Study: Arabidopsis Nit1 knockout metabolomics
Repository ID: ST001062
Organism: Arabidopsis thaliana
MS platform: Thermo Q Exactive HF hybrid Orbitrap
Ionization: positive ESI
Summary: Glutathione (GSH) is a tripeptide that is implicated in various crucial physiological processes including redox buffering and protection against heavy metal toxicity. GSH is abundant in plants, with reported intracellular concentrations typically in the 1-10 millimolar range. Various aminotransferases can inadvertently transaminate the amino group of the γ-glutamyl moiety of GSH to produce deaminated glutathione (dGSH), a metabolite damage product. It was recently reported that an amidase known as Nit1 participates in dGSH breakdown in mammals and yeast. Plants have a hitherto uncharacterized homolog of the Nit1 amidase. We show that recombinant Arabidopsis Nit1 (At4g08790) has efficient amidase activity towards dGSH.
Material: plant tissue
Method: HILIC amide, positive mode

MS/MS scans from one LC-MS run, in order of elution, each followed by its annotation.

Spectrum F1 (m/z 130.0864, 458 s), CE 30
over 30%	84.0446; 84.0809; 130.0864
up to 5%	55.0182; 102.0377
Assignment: Ion C6H12NO2+, likely [M+H]+ of C6H11NO2; structure open. Estimated probability 0.98.
Ranked candidates for C6H11NO2 [M+H]+: 0.35 Pipecolic acid, O=C(O)C1CCCCN1; 0.65 not listed
Peak assignments: 55.0182: C3H3O+ (C3H9NO lost); 84.0446: C4H6NO+ (C2H6O lost); 84.0809: C5H10N+ (CH2O2 lost); 130.0864: precursor

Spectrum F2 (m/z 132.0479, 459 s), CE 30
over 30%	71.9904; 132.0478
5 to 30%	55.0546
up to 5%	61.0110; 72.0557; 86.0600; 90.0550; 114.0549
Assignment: Composition C5H10NOS+; not identified further. May be an in-source fragment. Estimated probability 1.00.
Peak assignments: 55.0546: C4H7+ (CH3NOS lost); 61.0110: C2H5S+ (C3H5NO lost); 71.9904: C2H2NS+ (C3H8O lost); 86.0600: C4H8NO+ (CH2S lost); 132.0478: precursor

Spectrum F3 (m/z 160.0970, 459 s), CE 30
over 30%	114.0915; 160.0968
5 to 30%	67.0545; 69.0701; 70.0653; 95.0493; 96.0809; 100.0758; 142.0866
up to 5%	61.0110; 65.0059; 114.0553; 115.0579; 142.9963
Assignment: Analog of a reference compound (CC(NC(C(=O)O)C(C)O)C(=O)O); mass difference -31.9898, -O2. (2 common, 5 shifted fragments) Likely C7H13NO3, observed as [M+H]+. The formula is firmer than the structure.
Peak assignments: 70.0653: C4H8N+ (C3H6O3 lost); 96.0809: C6H10N+ (CH2O2 + H2O lost); 100.0758: C5H10NO+ (C2H4O2 lost); 114.0915: C6H12NO+ (CH2O2 lost); 142.0866: C7H12NO2+ (H2O lost); 160.0968: precursor

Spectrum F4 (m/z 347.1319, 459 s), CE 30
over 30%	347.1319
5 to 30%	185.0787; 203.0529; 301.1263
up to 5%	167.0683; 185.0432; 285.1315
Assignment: Ion C13H24NaO9+, likely [M+Na]+ of C13H24O9; structure open. Estimated probability 0.98.
Ranked candidates for C13H24O9 [M+Na]+: 0.11 O=C(O)C(O)CCCCCOC1OC(CO)C(O)C(O)C1O (in silico); 0.89 not listed
Peak assignments: 167.0683: C7H12NaO3+; 185.0432: C6H10NaO5+; 185.0787: C7H14NaO4+; 203.0529: C6H12NaO6+; 285.1315: C12H22NaO6+ (CH2O3 lost); 301.1263: C12H22NaO7+ (CH2O2 lost); 347.1319: precursor

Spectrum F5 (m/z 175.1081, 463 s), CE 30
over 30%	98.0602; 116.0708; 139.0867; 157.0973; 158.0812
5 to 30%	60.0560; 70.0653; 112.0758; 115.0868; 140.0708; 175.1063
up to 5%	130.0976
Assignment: Ion C7H15N2O3+, likely [M+H]+ of C7H14N2O3; structure open. Estimated probability 0.87.
Peak assignments: 70.0653: C4H8N+; 98.0602: C5H8NO+ (C2H7NO2 lost); 112.0758: C6H10NO+ (CH5NO2 lost); 115.0868: C5H11N2O+ (C2H4O2 lost); 116.0708: C5H10NO2+ (C2H5NO lost); 139.0867: C7H11N2O+ (2 H2O lost); 140.0708: C7H10NO2+ (H2O + NH3 lost); 157.0973: C7H13N2O2+ (H2O lost); 158.0812: C7H12NO3+ (NH3 lost); 175.1063: precursor

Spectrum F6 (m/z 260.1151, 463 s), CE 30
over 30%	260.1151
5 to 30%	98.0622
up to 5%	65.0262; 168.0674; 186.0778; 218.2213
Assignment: Unassigned.

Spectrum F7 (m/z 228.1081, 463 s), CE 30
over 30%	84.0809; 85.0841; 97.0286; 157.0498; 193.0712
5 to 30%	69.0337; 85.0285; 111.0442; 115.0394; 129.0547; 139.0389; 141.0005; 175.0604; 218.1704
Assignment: Composition C7H18NO7+; not identified further. Estimated probability 1.00.
Peak assignments: 69.0337: C4H5O+; 85.0285: C4H5O2+; 97.0286: C5H5O2+; 111.0442: C6H7O2+; 115.0394: C5H7O3+; 129.0547: C6H9O3+ (CH9NO4 lost); 139.0389: C7H7O3+ (H11NO4 lost); 157.0498: C7H9O4+ (H9NO3 lost); 175.0604: C7H11O5+ (2 H2O + NH3 lost); 193.0712: C7H13O6+ (H2O + NH3 lost)

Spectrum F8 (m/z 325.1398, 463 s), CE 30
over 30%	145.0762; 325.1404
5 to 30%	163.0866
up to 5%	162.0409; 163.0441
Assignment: Ion C15H21N2O6+, likely [M+H]+ of C15H20N2O6; structure open. Estimated probability 0.97.
Peak assignments: 145.0762: C9H9N2+; 162.0409: C5H8NO5+; 163.0866: C9H11N2O+; 325.1404: precursor

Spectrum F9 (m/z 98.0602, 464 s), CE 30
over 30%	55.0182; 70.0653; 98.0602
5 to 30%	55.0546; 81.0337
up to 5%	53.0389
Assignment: Composition C5H8NO+; not identified further. May be an in-source fragment. Estimated probability 1.00.
Peak assignments: 53.0389: C4H5+ (CH3NO lost); 55.0182: C3H3O+ (C2H5N lost); 55.0546: C4H7+ (HNCO lost); 70.0653: C4H8N+ (CO lost); 81.0337: C5H5O+ (NH3 lost); 98.0602: precursor

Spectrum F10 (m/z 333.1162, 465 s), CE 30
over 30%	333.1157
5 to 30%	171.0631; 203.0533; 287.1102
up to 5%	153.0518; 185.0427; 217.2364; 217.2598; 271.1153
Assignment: Ion C12H22NaO9+, likely [M+Na]+ of C12H22O9; structure open. Estimated probability 0.98.
Peak assignments: 153.0518: C6H10NaO3+; 171.0631: C6H12NaO4+; 185.0427: C6H10NaO5+; 203.0533: C6H12NaO6+; 271.1153: C11H20NaO6+ (CH2O3 lost); 287.1102: C11H20NaO7+ (CH2O2 lost); 333.1157: precursor

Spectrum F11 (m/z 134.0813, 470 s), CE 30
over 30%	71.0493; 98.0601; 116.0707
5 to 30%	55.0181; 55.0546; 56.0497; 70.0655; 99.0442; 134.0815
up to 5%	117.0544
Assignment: Ion C5H12NO3+, likely [M+H]+ of C5H11NO3; structure open. Likely class: Carboxylic acids and derivatives. Estimated probability 0.99.
Ranked candidates for C5H11NO3 [M+H]+: 0.09 5-amino-4-hydroxypentanoic acid, NCC(O)CCC(=O)O; 0.05 4-amino-5-hydroxypentanoic acid, NC(CO)CCC(=O)O; 0.86 not listed
Peak assignments: 55.0181: C3H3O+ (C2H9NO2 lost); 55.0546: C4H7+ (CH5NO3 lost); 56.0497: C3H6N+ (C2H6O3 lost); 70.0655: C4H8N+ (CH2O2 + H2O lost); 71.0493: C4H7O+ (CH5NO2 lost); 98.0601: C5H8NO+ (2 H2O lost); 99.0442: C5H7O2+ (H2O + NH3 lost); 116.0707: C5H10NO2+ (H2O lost); 117.0544: C5H9O3+ (NH3 lost); 134.0815: precursor

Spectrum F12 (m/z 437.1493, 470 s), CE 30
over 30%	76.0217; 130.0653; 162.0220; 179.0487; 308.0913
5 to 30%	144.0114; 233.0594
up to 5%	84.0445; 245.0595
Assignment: [M+H]+ of C19H24N4O6S; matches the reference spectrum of C(CC(NCc1c[nH]c2ccccc12)C(=O)O)C(=O)NC(CS)C(=O)NCC(=O)O.
Peak assignments: 76.0217: C2H6NS+; 84.0445: C4H6NO+; 130.0653: C9H8N+ indolylmethyl (quinolinium); 144.0114: C5H6NO2S+; 162.0220: C5H8NO3S+ (piece *C(CS)C(=O)NCC(=O)O)
